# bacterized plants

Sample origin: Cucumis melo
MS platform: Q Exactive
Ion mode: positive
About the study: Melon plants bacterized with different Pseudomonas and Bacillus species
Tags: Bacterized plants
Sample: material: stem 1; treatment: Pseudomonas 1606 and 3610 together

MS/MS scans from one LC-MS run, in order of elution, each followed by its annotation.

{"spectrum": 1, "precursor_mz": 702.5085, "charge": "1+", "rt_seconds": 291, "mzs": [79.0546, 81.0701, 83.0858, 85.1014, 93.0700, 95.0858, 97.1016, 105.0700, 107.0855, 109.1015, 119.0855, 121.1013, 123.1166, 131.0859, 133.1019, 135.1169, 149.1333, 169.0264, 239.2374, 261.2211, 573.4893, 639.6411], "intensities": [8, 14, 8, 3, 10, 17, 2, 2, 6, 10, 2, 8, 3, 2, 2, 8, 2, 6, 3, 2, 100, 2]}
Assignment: Composition C38H73NO8P+; not identified further. Class: Glycerophospholipids. Confidence 0.99.
Peak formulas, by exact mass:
- 79.0546 = C6H7+
- 81.0701 = C6H9+
- 83.0858 = C6H11+
- 93.0700 = C7H9+
- 95.0858 = C7H11+
- 107.0855 = C8H11+
- 109.1015 = C8H13+
- 121.1013 = C9H13+
- 135.1169 = C10H15+
- 169.0264 = C4H10O5P+
- 573.4893 = C37H65O4+

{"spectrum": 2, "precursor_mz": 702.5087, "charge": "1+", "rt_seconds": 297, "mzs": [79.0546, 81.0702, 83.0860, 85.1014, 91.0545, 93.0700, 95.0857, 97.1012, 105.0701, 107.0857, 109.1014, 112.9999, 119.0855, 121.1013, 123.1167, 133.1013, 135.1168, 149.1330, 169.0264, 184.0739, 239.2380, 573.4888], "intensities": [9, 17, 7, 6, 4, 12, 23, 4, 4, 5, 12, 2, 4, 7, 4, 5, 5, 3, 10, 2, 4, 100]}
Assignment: Composition C38H73NO8P+; not identified further. Class: Glycerophospholipids. Confidence 0.99.
Peak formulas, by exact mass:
- 79.0546 = C6H7+
- 81.0702 = C6H9+
- 83.0860 = C6H11+
- 85.1014 = C6H13+
- 93.0700 = C7H9+
- 95.0857 = C7H11+
- 97.1012 = C7H13+
- 107.0857 = C8H11+
- 109.1014 = C8H13+
- 121.1013 = C9H13+
- 123.1167 = C9H15+
- 133.1013 = C10H13+
- 135.1168 = C10H15+
- 169.0264 = C4H10O5P+
- 573.4888 = C37H65O4+

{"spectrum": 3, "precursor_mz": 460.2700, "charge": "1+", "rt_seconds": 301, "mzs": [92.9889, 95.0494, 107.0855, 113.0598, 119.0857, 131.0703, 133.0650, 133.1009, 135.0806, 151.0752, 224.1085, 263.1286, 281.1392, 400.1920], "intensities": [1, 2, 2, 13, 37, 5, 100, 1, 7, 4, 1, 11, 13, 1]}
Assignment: Ion formula probably C26H38NO6+. Confidence 0.84.
Peak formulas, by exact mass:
- 113.0598 = C6H9O2+
- 119.0857 = C9H11+
- 131.0703 = C6H11O3+
- 133.0650 = C9H9O+
- 135.0806 = C9H11O+
- 263.1286 = C15H19O4+
- 281.1392 = C15H21O5+

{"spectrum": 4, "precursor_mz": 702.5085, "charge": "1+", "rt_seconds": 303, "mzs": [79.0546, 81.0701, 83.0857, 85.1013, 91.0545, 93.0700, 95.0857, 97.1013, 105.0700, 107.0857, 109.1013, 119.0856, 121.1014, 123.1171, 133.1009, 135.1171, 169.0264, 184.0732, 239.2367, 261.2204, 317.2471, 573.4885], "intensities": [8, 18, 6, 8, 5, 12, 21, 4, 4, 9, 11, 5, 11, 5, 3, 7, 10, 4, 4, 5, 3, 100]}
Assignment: Composition C38H73NO8P+; not identified further. Class: Glycerophospholipids. Confidence 0.99.
Peak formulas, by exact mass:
- 79.0546 = C6H7+
- 81.0701 = C6H9+
- 83.0857 = C6H11+
- 85.1013 = C6H13+
- 91.0545 = C7H7+
- 93.0700 = C7H9+
- 95.0857 = C7H11+
- 97.1013 = C7H13+
- 105.0700 = C8H9+
- 107.0857 = C8H11+
- 109.1013 = C8H13+
- 119.0856 = C9H11+
- 121.1014 = C9H13+
- 123.1171 = C9H15+
- 135.1171 = C10H15+
- 169.0264 = C4H10O5P+
- 573.4885 = C37H65O4+

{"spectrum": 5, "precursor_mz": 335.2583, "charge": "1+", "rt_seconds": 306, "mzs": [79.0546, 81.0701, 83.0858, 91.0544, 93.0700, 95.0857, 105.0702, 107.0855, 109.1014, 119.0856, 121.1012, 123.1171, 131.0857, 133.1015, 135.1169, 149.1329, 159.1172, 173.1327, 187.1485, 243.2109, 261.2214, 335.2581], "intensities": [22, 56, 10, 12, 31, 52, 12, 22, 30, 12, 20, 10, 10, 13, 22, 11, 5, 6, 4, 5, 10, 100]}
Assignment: Composition C21H35O3+; not identified further. Confidence 1.00.
Peak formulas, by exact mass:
- 79.0546 = C6H7+
- 81.0701 = C6H9+
- 83.0858 = C6H11+
- 91.0544 = C7H7+
- 93.0700 = C7H9+
- 95.0857 = C7H11+
- 105.0702 = C8H9+
- 107.0855 = C8H11+
- 109.1014 = C8H13+
- 119.0856 = C9H11+
- 121.1012 = C9H13+
- 123.1171 = C9H15+
- 131.0857 = C10H11+
- 133.1015 = C10H13+
- 135.1169 = C10H15+
- 149.1329 = C11H17+
- 159.1172 = C12H15+
- 173.1327 = C13H17+
- 187.1485 = C14H19+
- 243.2109 = C18H27+ (loss of C3H8O3)
- 261.2214 = C18H29O+ (loss of C3H6O2)
- 335.2581 = C21H35O3+ (precursor)

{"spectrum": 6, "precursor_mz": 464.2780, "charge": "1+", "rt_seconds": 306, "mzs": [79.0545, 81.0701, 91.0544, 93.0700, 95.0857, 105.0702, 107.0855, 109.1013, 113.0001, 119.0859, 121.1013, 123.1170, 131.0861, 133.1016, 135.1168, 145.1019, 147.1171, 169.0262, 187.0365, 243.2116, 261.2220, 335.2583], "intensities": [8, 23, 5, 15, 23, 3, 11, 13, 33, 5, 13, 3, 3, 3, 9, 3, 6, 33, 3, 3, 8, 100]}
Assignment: Ion C22H43NO7P+, likely [M+NH4]+ of C22H39O7P; structure open. Class: Glycerophospholipids. Confidence 0.98.
Peak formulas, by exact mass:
- 79.0545 = C6H7+
- 81.0701 = C6H9+
- 91.0544 = C7H7+
- 93.0700 = C7H9+
- 95.0857 = C7H11+
- 107.0855 = C8H11+
- 109.1013 = C8H13+
- 113.0001 = CH6O4P+
- 119.0859 = C9H11+
- 121.1013 = C9H13+
- 135.1168 = C10H15+
- 147.1171 = C11H15+
- 169.0262 = C4H10O5P+
- 261.2220 = C18H29O+
- 335.2583 = C21H35O3+
Structure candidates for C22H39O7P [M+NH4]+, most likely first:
- 0.16 CCC=CCC=CCC=CCCCCCCCC(=O)OCC(O)COP(=O)(O)OC (in silico)
- 0.03 CCC=CCC=CCC=CCCCCCCCC(=O)OC(CO)COP(=O)(O)OC (in silico)
- 0.81 not listed

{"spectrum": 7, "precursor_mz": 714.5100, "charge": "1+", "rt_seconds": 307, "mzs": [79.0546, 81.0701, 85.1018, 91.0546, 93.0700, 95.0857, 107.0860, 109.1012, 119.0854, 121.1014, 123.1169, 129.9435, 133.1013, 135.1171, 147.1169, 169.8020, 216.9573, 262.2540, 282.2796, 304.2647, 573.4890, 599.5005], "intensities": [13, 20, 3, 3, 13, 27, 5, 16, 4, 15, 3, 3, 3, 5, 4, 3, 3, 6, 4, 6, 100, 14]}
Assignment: phosphatidylethanolamine; PE 34:3; C39H72NO8P; [M+H]+.
Peak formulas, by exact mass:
- 79.0546 = C6H7+
- 81.0701 = C6H9+
- 93.0700 = C7H9+
- 95.0857 = C7H11+
- 107.0860 = C8H11+
- 109.1012 = C8H13+
- 121.1014 = C9H13+
- 135.1171 = C10H15+
- 262.2540 = C18H32N+
- 282.2796 = C18H36NO+
- 304.2647 = C20H34NO+
- 573.4890 = C37H65O4+

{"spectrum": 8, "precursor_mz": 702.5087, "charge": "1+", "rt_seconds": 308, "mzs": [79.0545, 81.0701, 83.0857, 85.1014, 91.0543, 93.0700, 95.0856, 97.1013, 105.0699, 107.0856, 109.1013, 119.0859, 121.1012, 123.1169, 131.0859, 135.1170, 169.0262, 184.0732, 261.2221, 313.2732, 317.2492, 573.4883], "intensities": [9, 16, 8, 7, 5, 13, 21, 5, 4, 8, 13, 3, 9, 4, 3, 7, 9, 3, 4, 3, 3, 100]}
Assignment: Composition C38H73NO8P+; not identified further. Class: Glycerophospholipids. Confidence 0.99.
Peak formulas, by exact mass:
- 79.0545 = C6H7+
- 81.0701 = C6H9+
- 83.0857 = C6H11+
- 85.1014 = C6H13+
- 91.0543 = C7H7+
- 93.0700 = C7H9+
- 95.0856 = C7H11+
- 97.1013 = C7H13+
- 107.0856 = C8H11+
- 109.1013 = C8H13+
- 121.1012 = C9H13+
- 123.1169 = C9H15+
- 135.1170 = C10H15+
- 169.0262 = C4H10O5P+
- 573.4883 = C37H65O4+

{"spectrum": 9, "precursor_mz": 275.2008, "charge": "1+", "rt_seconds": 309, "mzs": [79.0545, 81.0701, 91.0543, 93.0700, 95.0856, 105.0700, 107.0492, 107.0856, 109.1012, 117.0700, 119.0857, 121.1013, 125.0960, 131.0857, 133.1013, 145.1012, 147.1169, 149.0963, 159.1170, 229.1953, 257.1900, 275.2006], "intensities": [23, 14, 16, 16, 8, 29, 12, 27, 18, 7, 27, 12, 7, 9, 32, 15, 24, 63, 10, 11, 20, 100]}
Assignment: Composition C18H27O2+; not identified further. Confidence 1.00.
Peak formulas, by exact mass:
- 79.0545 = C6H7+
- 81.0701 = C6H9+
- 91.0543 = C7H7+
- 93.0700 = C7H9+
- 95.0856 = C7H11+
- 105.0700 = C8H9+
- 107.0492 = C7H7O+
- 107.0856 = C8H11+
- 109.1012 = C8H13+
- 117.0700 = C9H9+
- 119.0857 = C9H11+
- 121.1013 = C9H13+
- 125.0960 = C8H13O+
- 131.0857 = C10H11+
- 133.1013 = C10H13+
- 145.1012 = C11H13+
- 147.1169 = C11H15+
- 149.0963 = C10H13O+
- 159.1170 = C12H15+
- 229.1953 = C17H25+ (loss of CH2O2)
- 257.1900 = C18H25O+ (loss of H2O)
- 275.2006 = C18H27O2+ (precursor)

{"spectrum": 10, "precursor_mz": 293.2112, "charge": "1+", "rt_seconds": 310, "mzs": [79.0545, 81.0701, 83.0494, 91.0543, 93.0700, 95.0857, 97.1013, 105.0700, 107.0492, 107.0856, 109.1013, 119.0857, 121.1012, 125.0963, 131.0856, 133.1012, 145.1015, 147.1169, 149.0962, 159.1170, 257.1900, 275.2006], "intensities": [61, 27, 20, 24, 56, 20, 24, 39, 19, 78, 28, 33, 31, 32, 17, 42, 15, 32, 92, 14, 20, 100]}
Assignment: Composition C18H29O3+; not identified further. Class: Fatty Acyls. Confidence 1.00.
Peak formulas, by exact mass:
- 79.0545 = C6H7+
- 81.0701 = C6H9+
- 83.0494 = C5H7O+
- 91.0543 = C7H7+
- 93.0700 = C7H9+
- 95.0857 = C7H11+
- 97.1013 = C7H13+
- 105.0700 = C8H9+
- 107.0492 = C7H7O+
- 107.0856 = C8H11+
- 109.1013 = C8H13+
- 119.0857 = C9H11+
- 121.1012 = C9H13+
- 125.0963 = C8H13O+
- 131.0856 = C10H11+
- 133.1012 = C10H13+
- 145.1015 = C11H13+
- 147.1169 = C11H15+
- 149.0962 = C10H13O+
- 159.1170 = C12H15+
- 257.1900 = C18H25O+ (loss of 2 H2O)
- 275.2006 = C18H27O2+ (loss of H2O)

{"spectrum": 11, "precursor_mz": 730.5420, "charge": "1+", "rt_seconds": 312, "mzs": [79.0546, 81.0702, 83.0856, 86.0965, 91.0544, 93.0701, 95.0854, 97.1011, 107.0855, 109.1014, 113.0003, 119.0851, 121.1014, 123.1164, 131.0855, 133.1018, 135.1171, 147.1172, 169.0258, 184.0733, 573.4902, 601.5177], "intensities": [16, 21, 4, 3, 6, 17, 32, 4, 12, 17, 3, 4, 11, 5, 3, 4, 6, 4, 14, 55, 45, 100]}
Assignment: Lipid: PC 32:2 (C40H76NO8P, [M+H]+).
Peak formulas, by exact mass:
- 79.0546 = C6H7+
- 81.0702 = C6H9+
- 83.0856 = C6H11+
- 91.0544 = C7H7+
- 93.0701 = C7H9+
- 95.0854 = C7H11+
- 97.1011 = C7H13+
- 107.0855 = C8H11+
- 109.1014 = C8H13+
- 121.1014 = C9H13+
- 123.1164 = C9H15+
- 133.1018 = C10H13+
- 135.1171 = C10H15+
- 169.0258 = C4H10O5P+
- 184.0733 = C5H15NO4P+
- 573.4902 = C37H65O4+
- 601.5177 = C39H69O4+

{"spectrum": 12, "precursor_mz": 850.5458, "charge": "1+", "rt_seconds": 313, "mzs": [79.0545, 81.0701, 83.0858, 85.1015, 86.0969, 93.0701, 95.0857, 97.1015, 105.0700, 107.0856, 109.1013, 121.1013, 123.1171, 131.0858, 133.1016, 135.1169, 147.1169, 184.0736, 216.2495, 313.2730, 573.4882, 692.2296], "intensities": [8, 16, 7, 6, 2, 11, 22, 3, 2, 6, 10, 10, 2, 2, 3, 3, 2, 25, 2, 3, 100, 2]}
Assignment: Composition C43H81NO13P+; not identified further. Class: Glycerophospholipids. Confidence 0.99.
Peak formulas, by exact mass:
- 79.0545 = C6H7+
- 81.0701 = C6H9+
- 83.0858 = C6H11+
- 85.1015 = C6H13+
- 93.0701 = C7H9+
- 95.0857 = C7H11+
- 107.0856 = C8H11+
- 109.1013 = C8H13+
- 121.1013 = C9H13+
- 184.0736 = C5H15NO4P+
- 573.4882 = C37H65O4+

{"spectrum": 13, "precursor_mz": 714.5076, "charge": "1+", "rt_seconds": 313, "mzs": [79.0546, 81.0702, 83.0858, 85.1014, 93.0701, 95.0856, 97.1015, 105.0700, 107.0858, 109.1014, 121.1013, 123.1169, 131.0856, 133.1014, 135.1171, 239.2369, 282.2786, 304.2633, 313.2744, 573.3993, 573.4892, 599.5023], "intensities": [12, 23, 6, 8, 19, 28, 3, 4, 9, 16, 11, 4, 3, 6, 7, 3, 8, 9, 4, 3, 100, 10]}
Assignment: PE 34:3, C39H72NO8P, [M+H]+; phosphatidylethanolamine by its class-specific fragments.
Peak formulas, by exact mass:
- 79.0546 = C6H7+
- 81.0702 = C6H9+
- 83.0858 = C6H11+
- 85.1014 = C6H13+
- 93.0701 = C7H9+
- 95.0856 = C7H11+
- 107.0858 = C8H11+
- 109.1014 = C8H13+
- 121.1013 = C9H13+
- 123.1169 = C9H15+
- 133.1014 = C10H13+
- 135.1171 = C10H15+
- 282.2786 = C18H36NO+
- 304.2633 = C20H34NO+
- 573.4892 = C37H65O4+

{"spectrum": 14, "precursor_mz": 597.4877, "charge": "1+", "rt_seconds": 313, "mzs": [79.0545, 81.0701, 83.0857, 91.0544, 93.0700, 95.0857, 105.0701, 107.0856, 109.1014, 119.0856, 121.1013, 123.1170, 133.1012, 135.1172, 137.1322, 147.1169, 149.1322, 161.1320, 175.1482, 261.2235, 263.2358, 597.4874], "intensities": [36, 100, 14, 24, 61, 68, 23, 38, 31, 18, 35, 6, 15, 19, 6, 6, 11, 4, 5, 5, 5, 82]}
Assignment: Composition C39H65O4+; not identified further. Class: Glycerolipids. Confidence 1.00.
Peak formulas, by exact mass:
- 79.0545 = C6H7+
- 81.0701 = C6H9+
- 83.0857 = C6H11+
- 91.0544 = C7H7+
- 93.0700 = C7H9+
- 95.0857 = C7H11+
- 105.0701 = C8H9+
- 107.0856 = C8H11+
- 109.1014 = C8H13+
- 119.0856 = C9H11+
- 121.1013 = C9H13+
- 123.1170 = C9H15+
- 133.1012 = C10H13+
- 135.1172 = C10H15+
- 137.1322 = C10H17+
- 147.1169 = C11H15+
- 149.1322 = C11H17+
- 161.1320 = C12H17+
- 175.1482 = C13H19+
- 597.4874 = C39H65O4+ (precursor)

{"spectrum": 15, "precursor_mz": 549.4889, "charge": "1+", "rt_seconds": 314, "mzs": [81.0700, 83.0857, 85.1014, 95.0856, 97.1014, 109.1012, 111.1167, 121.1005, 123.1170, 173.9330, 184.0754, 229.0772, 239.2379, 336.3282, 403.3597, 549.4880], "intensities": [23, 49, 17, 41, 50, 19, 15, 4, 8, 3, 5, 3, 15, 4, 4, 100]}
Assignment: Composition C35H65O4+; not identified further. Confidence 0.99.
Peak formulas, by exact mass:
- 81.0700 = C6H9+
- 83.0857 = C6H11+
- 85.1014 = C6H13+
- 95.0856 = C7H11+
- 97.1014 = C7H13+
- 109.1012 = C8H13+
- 111.1167 = C8H15+
- 121.1005 = C9H13+
- 123.1170 = C9H15+
- 239.2379 = C16H31O+
- 549.4880 = C35H65O4+ (precursor)

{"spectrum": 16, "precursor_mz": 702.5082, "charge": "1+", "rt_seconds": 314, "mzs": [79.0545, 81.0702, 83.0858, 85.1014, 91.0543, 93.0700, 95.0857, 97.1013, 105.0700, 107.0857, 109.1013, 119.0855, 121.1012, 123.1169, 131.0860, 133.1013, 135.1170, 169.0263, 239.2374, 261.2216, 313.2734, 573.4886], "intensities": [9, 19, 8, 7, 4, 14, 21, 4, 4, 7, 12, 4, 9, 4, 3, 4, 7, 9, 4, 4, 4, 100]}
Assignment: Composition C38H73NO8P+; not identified further. Class: Glycerophospholipids. Confidence 0.99.
Peak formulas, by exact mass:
- 79.0545 = C6H7+
- 81.0702 = C6H9+
- 83.0858 = C6H11+
- 85.1014 = C6H13+
- 91.0543 = C7H7+
- 93.0700 = C7H9+
- 95.0857 = C7H11+
- 105.0700 = C8H9+
- 107.0857 = C8H11+
- 109.1013 = C8H13+
- 119.0855 = C9H11+
- 121.1012 = C9H13+
- 123.1169 = C9H15+
- 135.1170 = C10H15+
- 169.0263 = C4H10O5P+
- 573.4886 = C37H65O4+

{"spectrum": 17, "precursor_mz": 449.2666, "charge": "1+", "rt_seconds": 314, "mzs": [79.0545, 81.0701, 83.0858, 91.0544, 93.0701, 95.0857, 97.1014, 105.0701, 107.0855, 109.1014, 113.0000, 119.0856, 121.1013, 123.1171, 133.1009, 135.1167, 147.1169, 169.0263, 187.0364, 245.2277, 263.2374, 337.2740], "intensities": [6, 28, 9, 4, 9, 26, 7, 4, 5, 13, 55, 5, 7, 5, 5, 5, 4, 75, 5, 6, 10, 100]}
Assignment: Ion C22H42O7P+, likely [M+H]+ of C22H41O7P; structure open. Class: Glycerophospholipids. Confidence 0.97.
Peak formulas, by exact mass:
- 79.0545 = C6H7+
- 81.0701 = C6H9+
- 83.0858 = C6H11+
- 91.0544 = C7H7+
- 93.0701 = C7H9+
- 95.0857 = C7H11+
- 97.1014 = C7H13+
- 107.0855 = C8H11+
- 109.1014 = C8H13+
- 113.0000 = CH6O4P+
- 119.0856 = C9H11+
- 121.1013 = C9H13+
- 123.1171 = C9H15+
- 133.1009 = C10H13+
- 135.1167 = C10H15+
- 169.0263 = C4H10O5P+
- 187.0364 = C4H12O6P+
- 245.2277 = C18H29+
- 263.2374 = C18H31O+
- 337.2740 = C21H37O3+
Structure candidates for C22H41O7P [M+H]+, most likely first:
- 0.44 CCCCCC=CCC=CCCCCCCCC(=O)OCC(O)COP(=O)(O)OC
- 0.05 CCCCCC=CCC=CCCCCCCCC(=O)OC(CO)COP(=O)(O)OC (in silico)
- 0.51 not listed

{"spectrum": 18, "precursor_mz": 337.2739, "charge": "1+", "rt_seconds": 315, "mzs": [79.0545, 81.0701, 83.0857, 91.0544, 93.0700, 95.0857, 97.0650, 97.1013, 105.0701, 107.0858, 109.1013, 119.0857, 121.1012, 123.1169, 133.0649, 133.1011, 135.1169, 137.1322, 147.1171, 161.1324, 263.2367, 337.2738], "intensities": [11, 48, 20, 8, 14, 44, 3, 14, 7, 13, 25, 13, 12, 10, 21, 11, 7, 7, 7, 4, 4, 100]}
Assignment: Composition C21H37O3+; not identified further. Confidence 1.00.
Peak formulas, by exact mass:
- 79.0545 = C6H7+
- 81.0701 = C6H9+
- 83.0857 = C6H11+
- 91.0544 = C7H7+
- 93.0700 = C7H9+
- 95.0857 = C7H11+
- 97.0650 = C6H9O+
- 97.1013 = C7H13+
- 105.0701 = C8H9+
- 107.0858 = C8H11+
- 109.1013 = C8H13+
- 119.0857 = C9H11+
- 121.1012 = C9H13+
- 123.1169 = C9H15+
- 133.0649 = C9H9O+
- 133.1011 = C10H13+
- 135.1169 = C10H15+
- 137.1322 = C10H17+
- 147.1171 = C11H15+
- 161.1324 = C12H17+
- 263.2367 = C18H31O+ (loss of C3H6O2)
- 337.2738 = C21H37O3+ (precursor)

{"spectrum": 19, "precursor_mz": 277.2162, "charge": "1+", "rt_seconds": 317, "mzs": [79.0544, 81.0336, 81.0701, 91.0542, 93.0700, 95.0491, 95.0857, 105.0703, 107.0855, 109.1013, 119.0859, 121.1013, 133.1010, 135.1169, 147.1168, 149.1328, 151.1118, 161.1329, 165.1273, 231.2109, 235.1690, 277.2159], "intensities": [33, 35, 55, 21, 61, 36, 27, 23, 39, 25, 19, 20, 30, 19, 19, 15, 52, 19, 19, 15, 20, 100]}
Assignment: Composition C18H29O2+; not identified further. Confidence 1.00.
Peak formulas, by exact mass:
- 79.0544 = C6H7+
- 81.0336 = C5H5O+
- 81.0701 = C6H9+
- 91.0542 = C7H7+
- 93.0700 = C7H9+
- 95.0491 = C6H7O+
- 95.0857 = C7H11+
- 105.0703 = C8H9+
- 107.0855 = C8H11+
- 109.1013 = C8H13+
- 119.0859 = C9H11+
- 121.1013 = C9H13+
- 133.1010 = C10H13+
- 135.1169 = C10H15+
- 147.1168 = C11H15+
- 149.1328 = C11H17+
- 151.1118 = C10H15O+
- 161.1329 = C12H17+
- 165.1273 = C11H17O+
- 231.2109 = C17H27+ (loss of CH2O2)
- 235.1690 = C15H23O2+ (loss of C3H6)
- 277.2159 = C18H29O2+ (precursor)

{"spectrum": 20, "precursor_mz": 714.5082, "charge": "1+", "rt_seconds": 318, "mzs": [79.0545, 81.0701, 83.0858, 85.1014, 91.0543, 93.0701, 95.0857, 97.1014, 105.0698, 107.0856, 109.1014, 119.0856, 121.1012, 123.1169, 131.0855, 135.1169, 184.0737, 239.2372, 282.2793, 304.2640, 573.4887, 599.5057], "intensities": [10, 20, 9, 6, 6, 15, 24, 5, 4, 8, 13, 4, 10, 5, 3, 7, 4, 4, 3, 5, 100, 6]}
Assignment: phosphatidylethanolamine; PE 34:3; C39H72NO8P; [M+H]+.
Peak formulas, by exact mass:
- 79.0545 = C6H7+
- 81.0701 = C6H9+
- 83.0858 = C6H11+
- 85.1014 = C6H13+
- 91.0543 = C7H7+
- 93.0701 = C7H9+
- 95.0857 = C7H11+
- 97.1014 = C7H13+
- 107.0856 = C8H11+
- 109.1014 = C8H13+
- 119.0856 = C9H11+
- 121.1012 = C9H13+
- 123.1169 = C9H15+
- 135.1169 = C10H15+
- 239.2372 = C16H31O+
- 304.2640 = C20H34NO+
- 573.4887 = C37H65O4+

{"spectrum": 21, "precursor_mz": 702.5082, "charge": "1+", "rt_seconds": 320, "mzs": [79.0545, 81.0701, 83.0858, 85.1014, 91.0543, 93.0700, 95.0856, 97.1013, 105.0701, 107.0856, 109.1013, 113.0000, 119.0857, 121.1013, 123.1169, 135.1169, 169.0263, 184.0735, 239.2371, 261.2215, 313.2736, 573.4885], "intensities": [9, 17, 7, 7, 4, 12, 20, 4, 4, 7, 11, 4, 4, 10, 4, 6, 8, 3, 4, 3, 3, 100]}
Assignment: Composition C38H73NO8P+; not identified further. Class: Glycerophospholipids. Confidence 0.99.
Peak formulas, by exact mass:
- 79.0545 = C6H7+
- 81.0701 = C6H9+
- 83.0858 = C6H11+
- 85.1014 = C6H13+
- 91.0543 = C7H7+
- 93.0700 = C7H9+
- 95.0856 = C7H11+
- 97.1013 = C7H13+
- 107.0856 = C8H11+
- 109.1013 = C8H13+
- 121.1013 = C9H13+
- 123.1169 = C9H15+
- 135.1169 = C10H15+
- 169.0263 = C4H10O5P+
- 573.4885 = C37H65O4+

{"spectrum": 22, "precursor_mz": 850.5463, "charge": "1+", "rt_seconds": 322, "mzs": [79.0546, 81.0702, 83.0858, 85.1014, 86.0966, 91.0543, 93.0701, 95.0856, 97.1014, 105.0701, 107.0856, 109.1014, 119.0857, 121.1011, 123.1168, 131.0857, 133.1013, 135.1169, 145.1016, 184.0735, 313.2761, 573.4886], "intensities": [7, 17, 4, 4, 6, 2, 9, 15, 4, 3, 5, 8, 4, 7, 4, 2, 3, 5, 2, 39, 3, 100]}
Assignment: Composition C43H81NO13P+; not identified further. Class: Glycerophospholipids. Confidence 0.99.
Peak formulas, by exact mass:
- 79.0546 = C6H7+
- 81.0702 = C6H9+
- 83.0858 = C6H11+
- 85.1014 = C6H13+
- 93.0701 = C7H9+
- 95.0856 = C7H11+
- 97.1014 = C7H13+
- 107.0856 = C8H11+
- 109.1014 = C8H13+
- 121.1011 = C9H13+
- 135.1169 = C10H15+
- 184.0735 = C5H15NO4P+
- 573.4886 = C37H65O4+

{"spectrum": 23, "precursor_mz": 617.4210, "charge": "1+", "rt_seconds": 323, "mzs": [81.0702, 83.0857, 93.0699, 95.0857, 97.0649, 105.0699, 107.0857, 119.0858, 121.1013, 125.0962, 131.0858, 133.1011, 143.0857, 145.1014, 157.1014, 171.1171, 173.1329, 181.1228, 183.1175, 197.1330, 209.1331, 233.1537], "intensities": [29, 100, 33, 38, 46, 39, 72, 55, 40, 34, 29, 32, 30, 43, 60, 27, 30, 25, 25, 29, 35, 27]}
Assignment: Ion formula probably C40H57O5+. Class: Prenol lipids. Confidence 0.81.
Peak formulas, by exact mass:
- 81.0702 = C6H9+
- 83.0857 = C6H11+
- 93.0699 = C7H9+
- 95.0857 = C7H11+
- 97.0649 = C6H9O+
- 105.0699 = C8H9+
- 107.0857 = C8H11+
- 119.0858 = C9H11+
- 121.1013 = C9H13+
- 125.0962 = C8H13O+
- 131.0858 = C10H11+
- 133.1011 = C10H13+
- 143.0857 = C11H11+
- 145.1014 = C11H13+
- 157.1014 = C12H13+
- 171.1171 = C13H15+
- 173.1329 = C13H17+
- 181.1228 = C11H17O2+
- 183.1175 = C14H15+
- 197.1330 = C15H17+
- 209.1331 = C16H17+
- 233.1537 = C15H21O2+

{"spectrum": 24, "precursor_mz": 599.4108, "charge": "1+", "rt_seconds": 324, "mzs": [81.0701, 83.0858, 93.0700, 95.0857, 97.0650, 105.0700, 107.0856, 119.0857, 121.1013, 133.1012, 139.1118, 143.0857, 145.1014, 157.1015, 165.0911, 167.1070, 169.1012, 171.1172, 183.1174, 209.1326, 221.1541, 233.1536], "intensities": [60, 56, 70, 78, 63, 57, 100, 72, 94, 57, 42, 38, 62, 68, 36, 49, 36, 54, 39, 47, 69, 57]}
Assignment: Ion formula probably C40H55O4+. Class: Prenol lipids. Confidence 0.81.
Peak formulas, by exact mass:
- 81.0701 = C6H9+
- 83.0858 = C6H11+
- 93.0700 = C7H9+
- 95.0857 = C7H11+
- 97.0650 = C6H9O+
- 105.0700 = C8H9+
- 107.0856 = C8H11+
- 119.0857 = C9H11+
- 121.1013 = C9H13+
- 133.1012 = C10H13+
- 139.1118 = C9H15O+
- 143.0857 = C11H11+
- 145.1014 = C11H13+
- 157.1015 = C12H13+
- 165.0911 = C10H13O2+
- 167.1070 = C10H15O2+
- 169.1012 = C13H13+
- 171.1172 = C13H15+
- 183.1174 = C14H15+
- 209.1326 = C16H17+
- 221.1541 = C14H21O2+
- 233.1536 = C15H21O2+

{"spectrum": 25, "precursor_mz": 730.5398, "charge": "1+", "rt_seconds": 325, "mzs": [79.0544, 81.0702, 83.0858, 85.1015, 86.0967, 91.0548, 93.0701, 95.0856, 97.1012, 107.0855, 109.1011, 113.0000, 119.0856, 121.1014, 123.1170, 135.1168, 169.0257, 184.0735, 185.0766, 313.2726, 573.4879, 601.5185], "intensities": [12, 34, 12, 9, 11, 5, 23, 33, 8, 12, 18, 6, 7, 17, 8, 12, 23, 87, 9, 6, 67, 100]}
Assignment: Composition C40H77NO8P+; not identified further. Class: Glycerophospholipids. Confidence 0.95.
Peak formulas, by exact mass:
- 79.0544 = C6H7+
- 81.0702 = C6H9+
- 83.0858 = C6H11+
- 85.1015 = C6H13+
- 86.0967 = C5H12N+
- 91.0548 = C7H7+
- 93.0701 = C7H9+
- 95.0856 = C7H11+
- 97.1012 = C7H13+
- 107.0855 = C8H11+
- 109.1011 = C8H13+
- 113.0000 = CH6O4P+
- 119.0856 = C9H11+
- 121.1014 = C9H13+
- 123.1170 = C9H15+
- 135.1168 = C10H15+
- 169.0257 = C4H10O5P+
- 184.0735 = C5H15NO4P+
- 573.4879 = C37H65O4+
- 601.5185 = C39H69O4+
